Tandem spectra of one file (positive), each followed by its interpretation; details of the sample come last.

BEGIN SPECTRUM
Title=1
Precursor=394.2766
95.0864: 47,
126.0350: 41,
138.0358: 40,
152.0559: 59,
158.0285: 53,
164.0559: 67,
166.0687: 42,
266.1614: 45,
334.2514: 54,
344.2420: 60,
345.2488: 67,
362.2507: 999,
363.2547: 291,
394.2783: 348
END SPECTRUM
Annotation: Unassigned. Retention time: 8.0 min.

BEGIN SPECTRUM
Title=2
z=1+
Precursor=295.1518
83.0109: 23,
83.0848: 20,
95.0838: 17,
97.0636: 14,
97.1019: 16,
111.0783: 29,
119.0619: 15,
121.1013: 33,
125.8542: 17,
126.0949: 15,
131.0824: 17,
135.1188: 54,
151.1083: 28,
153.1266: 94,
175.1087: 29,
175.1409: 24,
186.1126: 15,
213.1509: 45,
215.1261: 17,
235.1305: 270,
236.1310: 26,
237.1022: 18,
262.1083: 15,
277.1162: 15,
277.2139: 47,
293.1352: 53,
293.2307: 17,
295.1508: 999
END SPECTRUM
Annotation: Peaks explained: 235.1305 C12H20NaO3+, 175.1087 C10H16NaO+, 153.1266 C10H17O+, 121.1013 C9H13+. Ion formula C14H24NaO5+; adduct and structure open. (p = 0.94). Retention time: 3.0 min.

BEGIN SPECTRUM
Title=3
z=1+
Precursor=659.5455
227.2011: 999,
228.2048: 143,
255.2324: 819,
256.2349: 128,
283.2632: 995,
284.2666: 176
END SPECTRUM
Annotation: Ion formula probably C38H75O8+. Another ion of the same compound would help confirm this. (p = 0.64). Retention time: 8.9 min.

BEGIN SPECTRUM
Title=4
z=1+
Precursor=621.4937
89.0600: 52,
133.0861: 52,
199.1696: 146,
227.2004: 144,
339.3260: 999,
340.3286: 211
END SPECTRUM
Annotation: Main product ions: 339.3260 C22H43O2+, 227.2004 C14H27O2+, 199.1696 C12H23O2+. Likely formula C34H68O9 ([M+H]+, ion C34H69O9+). (p = 0.92). Retention time: 7.3 min.
Chance of each structure for C34H68O9 [M+H]+: CCCCCCCCCCCCCCCCCCCC(=O)OCCOCCOCCOCCOCCOCCOCCO (in silico) (0.20); other (0.80)

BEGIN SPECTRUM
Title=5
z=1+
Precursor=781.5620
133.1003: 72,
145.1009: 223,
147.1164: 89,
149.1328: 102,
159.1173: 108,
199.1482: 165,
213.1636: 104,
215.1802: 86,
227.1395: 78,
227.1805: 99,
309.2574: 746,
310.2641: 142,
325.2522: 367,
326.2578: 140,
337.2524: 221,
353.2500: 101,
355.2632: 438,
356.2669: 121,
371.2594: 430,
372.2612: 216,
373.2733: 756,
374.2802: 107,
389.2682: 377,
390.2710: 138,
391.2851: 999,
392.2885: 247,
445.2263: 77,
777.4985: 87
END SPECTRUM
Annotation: Peaks explained: 391.2851 C24H39O4+, 373.2733 C24H37O3+, 309.2574 C23H33+. Ion formula C48H77O8+; adduct and structure open. Class: Steroids and steroid derivatives. (p = 1.00). Retention time: 3.6 min.

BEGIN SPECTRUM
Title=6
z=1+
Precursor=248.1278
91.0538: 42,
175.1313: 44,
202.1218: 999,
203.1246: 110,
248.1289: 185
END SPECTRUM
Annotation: Assigned ions: 202.1218 C13H16NO+, 91.0538 C7H7+. Likely formula C14H17NO3 ([M+H]+, ion C14H18NO3+). Class: Carboxylic acids and derivatives. (p = 0.92). Retention time: 2.8 min.

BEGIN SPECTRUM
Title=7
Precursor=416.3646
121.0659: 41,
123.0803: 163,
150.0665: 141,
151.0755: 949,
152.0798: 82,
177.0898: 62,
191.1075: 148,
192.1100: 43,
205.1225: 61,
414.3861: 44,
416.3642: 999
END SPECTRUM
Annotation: No confident match or formula. Retention time: 8.8 min.

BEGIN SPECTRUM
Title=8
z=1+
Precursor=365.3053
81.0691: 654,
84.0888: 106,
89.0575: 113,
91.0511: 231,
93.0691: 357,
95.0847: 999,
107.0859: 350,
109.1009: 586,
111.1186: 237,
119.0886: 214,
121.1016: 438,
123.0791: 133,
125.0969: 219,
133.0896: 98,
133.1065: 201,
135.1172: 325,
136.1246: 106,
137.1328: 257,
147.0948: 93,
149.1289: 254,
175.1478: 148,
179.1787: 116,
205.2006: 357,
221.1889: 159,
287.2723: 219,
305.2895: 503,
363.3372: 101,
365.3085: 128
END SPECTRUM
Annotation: Ion formula C23H41O3+; adduct and structure open. (p = 0.99). Retention time: 5.9 min.

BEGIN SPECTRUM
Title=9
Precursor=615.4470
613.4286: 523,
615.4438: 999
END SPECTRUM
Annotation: Unassigned. Retention time: 6.9 min.

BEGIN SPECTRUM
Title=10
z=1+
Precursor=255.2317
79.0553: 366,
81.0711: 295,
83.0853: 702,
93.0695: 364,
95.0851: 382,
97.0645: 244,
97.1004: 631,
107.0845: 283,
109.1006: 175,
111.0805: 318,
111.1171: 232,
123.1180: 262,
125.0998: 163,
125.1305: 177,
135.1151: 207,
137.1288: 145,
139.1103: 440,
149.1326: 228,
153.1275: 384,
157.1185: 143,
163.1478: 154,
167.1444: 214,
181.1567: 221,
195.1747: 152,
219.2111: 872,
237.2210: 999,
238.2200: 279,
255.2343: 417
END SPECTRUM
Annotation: Main product ions: 237.2210 C16H29O+, 219.2111 C16H27+, 153.1275 C10H17O+, 97.1004 C7H13+, 95.0851 C7H11+, 83.0853 C6H11+. Ion formula C16H31O2+; adduct and structure open. (p = 1.00). Retention time: 6.0 min.

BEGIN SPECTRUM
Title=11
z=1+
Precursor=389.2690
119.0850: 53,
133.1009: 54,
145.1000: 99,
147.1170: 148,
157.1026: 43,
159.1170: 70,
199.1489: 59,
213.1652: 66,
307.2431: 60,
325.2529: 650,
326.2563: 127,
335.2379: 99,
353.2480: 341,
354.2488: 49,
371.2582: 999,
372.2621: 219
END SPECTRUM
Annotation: Main product ions: 371.2582 C24H35O3+, 353.2480 C24H33O2+, 325.2529 C23H33O+. Ion formula C24H37O4+; adduct and structure open. Class: Steroids and steroid derivatives. (p = 1.00) Co-elutes with scan 5, which gives this ion as a fragment: possibly formed in the source. Retention time: 3.7 min.

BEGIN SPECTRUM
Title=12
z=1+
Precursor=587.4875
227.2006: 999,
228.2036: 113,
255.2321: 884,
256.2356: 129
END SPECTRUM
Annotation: Peaks explained: 255.2321 C16H31O2+, 227.2006 C14H27O2+. Ion formula probably C34H67O7+. (p = 0.90). Retention time: 8.6 min.

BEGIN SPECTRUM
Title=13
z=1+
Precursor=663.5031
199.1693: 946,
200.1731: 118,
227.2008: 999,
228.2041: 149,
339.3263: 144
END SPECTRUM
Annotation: Ion formula C36H71O10+; adduct and structure open. Another ion of the same compound would help confirm this. (p = 0.90). Retention time: 7.2 min.

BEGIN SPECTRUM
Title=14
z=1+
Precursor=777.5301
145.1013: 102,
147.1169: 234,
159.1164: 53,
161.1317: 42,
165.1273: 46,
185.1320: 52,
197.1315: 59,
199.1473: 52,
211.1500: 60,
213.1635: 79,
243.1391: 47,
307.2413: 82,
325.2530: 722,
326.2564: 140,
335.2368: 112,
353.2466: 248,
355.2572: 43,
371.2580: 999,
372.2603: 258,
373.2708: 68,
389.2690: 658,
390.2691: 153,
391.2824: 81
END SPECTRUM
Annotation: Peaks explained: 389.2690 C24H37O4+, 371.2580 C24H35O3+, 353.2466 C24H33O2+, 325.2530 C23H33O+. Ion formula C48H73O8+; adduct and structure open. Class: Steroids and steroid derivatives. (p = 1.00). Retention time: 3.6 min.

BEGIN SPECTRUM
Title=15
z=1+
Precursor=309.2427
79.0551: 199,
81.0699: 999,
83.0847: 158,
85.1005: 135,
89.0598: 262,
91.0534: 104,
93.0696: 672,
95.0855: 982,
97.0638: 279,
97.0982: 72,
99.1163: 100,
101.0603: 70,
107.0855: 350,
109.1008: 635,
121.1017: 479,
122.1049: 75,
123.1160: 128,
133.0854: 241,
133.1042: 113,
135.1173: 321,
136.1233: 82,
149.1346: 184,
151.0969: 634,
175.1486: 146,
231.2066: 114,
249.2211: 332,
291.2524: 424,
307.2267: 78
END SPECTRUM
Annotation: Peaks explained: 95.0855 C7H11+, 93.0696 C7H9+, 81.0699 C6H9+. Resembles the [M+H-H2O]+ spectrum of Avocadene 1-acetate (C=CCCCCCCCCCCCC(O)CC(O)COC(C)=O, m/z 311.2581); the precursor differs by -H2. 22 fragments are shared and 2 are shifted. That gives C19H33O3+. The scaffold is a hypothesis. Retention time: 4.3 min.

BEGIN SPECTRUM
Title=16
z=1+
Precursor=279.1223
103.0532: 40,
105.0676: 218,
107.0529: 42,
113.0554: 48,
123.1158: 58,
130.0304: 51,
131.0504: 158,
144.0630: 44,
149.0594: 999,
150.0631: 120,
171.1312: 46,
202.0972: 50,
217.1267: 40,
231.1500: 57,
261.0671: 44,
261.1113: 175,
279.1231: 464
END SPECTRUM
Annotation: Assigned ions: 261.1113 C15H17O4+, 149.0594 C9H9O2+, 123.1158 C9H15+. Ion formula C15H19O5+; adduct and structure open. (p = 0.97). Retention time: 2.8 min.

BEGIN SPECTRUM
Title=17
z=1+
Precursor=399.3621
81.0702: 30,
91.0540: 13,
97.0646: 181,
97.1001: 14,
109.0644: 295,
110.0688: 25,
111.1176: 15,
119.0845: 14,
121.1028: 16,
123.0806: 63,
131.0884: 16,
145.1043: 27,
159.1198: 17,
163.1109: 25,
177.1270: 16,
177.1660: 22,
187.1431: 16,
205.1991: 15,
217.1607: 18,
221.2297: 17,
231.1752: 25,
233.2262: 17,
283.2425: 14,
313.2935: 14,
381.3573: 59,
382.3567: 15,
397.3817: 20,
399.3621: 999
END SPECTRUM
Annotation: Fragment formulas: 231.1752 C16H23O+, 163.1109 C11H15O+, 123.0806 C8H11O+, 109.0644 C7H9O+, 97.0646 C6H9O+, 81.0702 C6H9+. Likely formula C28H46O ([M+H]+, ion C28H47O+). Class: Steroids and steroid derivatives. (p = 0.94). Retention time: 8.9 min.
Chance of each structure for C28H46O [M+H]+: campest-4-en-3-one, CC(C)C(C)CCC(C)C1CCC2C3CCC4=CC(=O)CCC4(C)C3CCC12C (0.48); CCC(C)CCCC(C)C1CCC2C3CCC4=CC(=O)CCC4(C)C3CCC12C (0.10); CCC(CCCC1CCC2C3CCC4=CC(=O)CCC4(C)C3CCC12C)C(C)C (0.04); CC(C)CCCC(C)C1CCC2C3C(C)CC4=CC(=O)CCC4(C)C3CCC12C (0.04); CC(C)CCCC(C)C1CCC2C3CC(C)C4=CC(=O)CCC4(C)C3CCC12C (0.04); other (0.30)

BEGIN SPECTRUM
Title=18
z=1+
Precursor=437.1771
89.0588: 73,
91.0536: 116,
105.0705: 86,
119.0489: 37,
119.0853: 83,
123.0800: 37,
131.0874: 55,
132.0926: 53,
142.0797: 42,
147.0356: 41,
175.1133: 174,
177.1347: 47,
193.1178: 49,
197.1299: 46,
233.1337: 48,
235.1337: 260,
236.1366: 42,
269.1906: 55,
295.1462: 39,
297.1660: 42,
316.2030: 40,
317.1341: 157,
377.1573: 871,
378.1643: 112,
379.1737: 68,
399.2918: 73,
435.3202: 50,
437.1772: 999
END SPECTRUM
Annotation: Fragments: 377.1573 C18H26NaO7+, 235.1337 C14H19O3+, 119.0853 C9H11+, 105.0705 C8H9+, 91.0536 C7H7+, 89.0588 C4H9O2+. Likely formula C20H30O9 ([M+Na]+, ion C20H30NaO9+). Class: Carboxylic acids and derivatives. (p = 0.94). Retention time: 2.9 min.
Chance of each structure for C20H30O9 [M+Na]+: C=C(CCOC(C)=O)CC1CC(OC(C)=O)C(OC(C)=O)C(CCOC(C)=O)O1 (0.11); CC(=O)OC(C)CC(CC(CC1CC2CC(CC(=O)O2)O1)OC(C)=O)OC(C)=O (in silico) (0.09); CC(=O)OC(C)CC(CC(CC1CC(OC(C)=O)C=CO1)OC(C)=O)OC(C)=O (in silico) (0.05); C=CC(CC(COC(C)=O)OC(C)=O)OC(C=C)CC(COC(C)=O)OC(C)=O (0.04); other (0.71)

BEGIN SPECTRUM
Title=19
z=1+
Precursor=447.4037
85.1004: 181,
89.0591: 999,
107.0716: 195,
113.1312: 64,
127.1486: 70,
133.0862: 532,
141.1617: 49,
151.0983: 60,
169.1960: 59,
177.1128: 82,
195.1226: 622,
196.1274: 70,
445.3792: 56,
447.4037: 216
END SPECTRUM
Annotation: Assigned ions: 195.1226 C8H19O5+, 127.1486 C9H19+, 85.1004 C6H13+. Likely formula C26H54O5 ([M+H]+, ion C26H55O5+). (p = 0.94). Retention time: 7.3 min.
Chance of each structure for C26H54O5 [M+H]+: 2-[2-[2-(2-octadecoxyethoxy)ethoxy]ethoxy]ethanol, CCCCCCCCCCCCCCCCCCOCCOCCOCCOCCO (0.49); other (0.51)

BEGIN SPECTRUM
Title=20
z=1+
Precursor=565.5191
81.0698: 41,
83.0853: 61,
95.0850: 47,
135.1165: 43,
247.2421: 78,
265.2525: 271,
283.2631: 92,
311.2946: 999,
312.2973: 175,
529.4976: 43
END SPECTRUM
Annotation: Main product ions: 311.2946 C20H39O2+, 265.2525 C18H33O+. Ion formula C36H69O4+; adduct and structure open. (p = 1.00). Retention time: 6.7 min.

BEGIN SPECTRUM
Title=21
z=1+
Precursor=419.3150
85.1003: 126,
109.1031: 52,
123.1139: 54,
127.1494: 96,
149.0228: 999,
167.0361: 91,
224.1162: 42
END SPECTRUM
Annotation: Peaks explained: 149.0228 C8H5O3+, 85.1003 C6H13+. Likely formula C26H42O4 ([M+H]+, ion C26H43O4+). Class: Benzene and substituted derivatives. (p = 0.93). Retention time: 7.9 min.
Chance of each structure for C26H42O4 [M+H]+: Diisononyl phthalate, CC(C)CCCCCCOC(=O)c1ccccc1C(=O)OCCCCCCC(C)C (0.26); Octyl decyl phthalate, CCCCCCCCCCOC(=O)c1ccccc1C(=O)OCCCCCCCC (0.06); Dinonyl phthalate, CCCCCCCCCOC(=O)c1ccccc1C(=O)OCCCCCCCCC (0.05); other (0.63)

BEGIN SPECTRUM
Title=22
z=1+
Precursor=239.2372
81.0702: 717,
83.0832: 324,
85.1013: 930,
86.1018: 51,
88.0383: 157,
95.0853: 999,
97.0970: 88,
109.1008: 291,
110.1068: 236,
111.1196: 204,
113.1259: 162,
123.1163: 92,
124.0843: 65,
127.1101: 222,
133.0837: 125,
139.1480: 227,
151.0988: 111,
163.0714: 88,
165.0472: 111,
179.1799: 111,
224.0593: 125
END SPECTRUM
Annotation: Ion formula C16H31O+; adduct and structure open. Another ion of the same compound would help confirm this. (p = 0.95). Retention time: 6.6 min.

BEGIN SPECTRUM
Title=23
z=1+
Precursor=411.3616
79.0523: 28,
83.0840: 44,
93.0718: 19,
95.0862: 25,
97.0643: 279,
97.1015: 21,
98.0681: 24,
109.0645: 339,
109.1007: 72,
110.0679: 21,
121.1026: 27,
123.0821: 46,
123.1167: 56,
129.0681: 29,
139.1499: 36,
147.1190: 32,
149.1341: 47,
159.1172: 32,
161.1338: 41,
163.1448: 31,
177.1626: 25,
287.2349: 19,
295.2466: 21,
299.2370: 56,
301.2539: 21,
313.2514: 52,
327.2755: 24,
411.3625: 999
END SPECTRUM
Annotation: Main product ions: 299.2370 C21H31O+, 109.1007 C8H13+, 109.0645 C7H9O+, 97.0643 C6H9O+. Likely formula C29H46O ([M+H]+, ion C29H47O+). Class: Steroids and steroid derivatives. (p = 0.95). Retention time: 8.7 min.
Chance of each structure for C29H46O [M+H]+: Stigmasta-4,22-dien-3-one, CCC(C=CC(C)C1CCC2C3CCC4=CC(=O)CCC4(C)C3CCC12C)C(C)C (0.21); C=C(CCC(C)C1CCC2C3CCC4=CC(=O)CCC4(C)C3CCC12C)C(C)CC (0.03); other (0.76)

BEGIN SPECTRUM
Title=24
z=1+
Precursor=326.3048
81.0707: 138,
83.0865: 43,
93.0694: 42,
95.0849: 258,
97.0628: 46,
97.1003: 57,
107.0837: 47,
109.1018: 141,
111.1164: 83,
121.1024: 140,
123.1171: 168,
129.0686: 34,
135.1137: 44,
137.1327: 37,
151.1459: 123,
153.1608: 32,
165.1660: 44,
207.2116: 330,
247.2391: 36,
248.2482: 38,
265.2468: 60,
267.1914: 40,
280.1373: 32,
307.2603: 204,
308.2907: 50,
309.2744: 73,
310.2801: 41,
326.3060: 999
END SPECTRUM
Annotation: Assigned ions: 207.2116 C15H27+, 123.1171 C9H15+, 109.1018 C8H13+, 95.0849 C7H11+. Ion formula C20H40NO2+; adduct and structure open. (p = 1.00). Retention time: 5.5 min.

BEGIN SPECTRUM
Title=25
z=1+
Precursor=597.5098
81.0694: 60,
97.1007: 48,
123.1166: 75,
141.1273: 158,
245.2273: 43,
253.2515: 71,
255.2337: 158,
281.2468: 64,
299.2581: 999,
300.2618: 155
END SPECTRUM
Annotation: Assigned ions: 299.2581 C18H35O3+, 253.2515 C17H33O+, 141.1273 C9H17O+, 123.1166 C9H15+. Ion formula C36H69O6+; adduct and structure open. Class: Fatty Acyls. (p = 1.00). Retention time: 5.3 min.

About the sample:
Organism: Homo sapiens
Mass spectrometer: maXis
Study design: Stool or swab samples from American Gut Project participants were compared by dietary plant diversity: people eating more than 30 types of plants per week versus fewer than 10. Untargeted LC-MS data were processed with MZmine for feature-based molecular networking.
Method: maXis QTOF LC-MS
Title: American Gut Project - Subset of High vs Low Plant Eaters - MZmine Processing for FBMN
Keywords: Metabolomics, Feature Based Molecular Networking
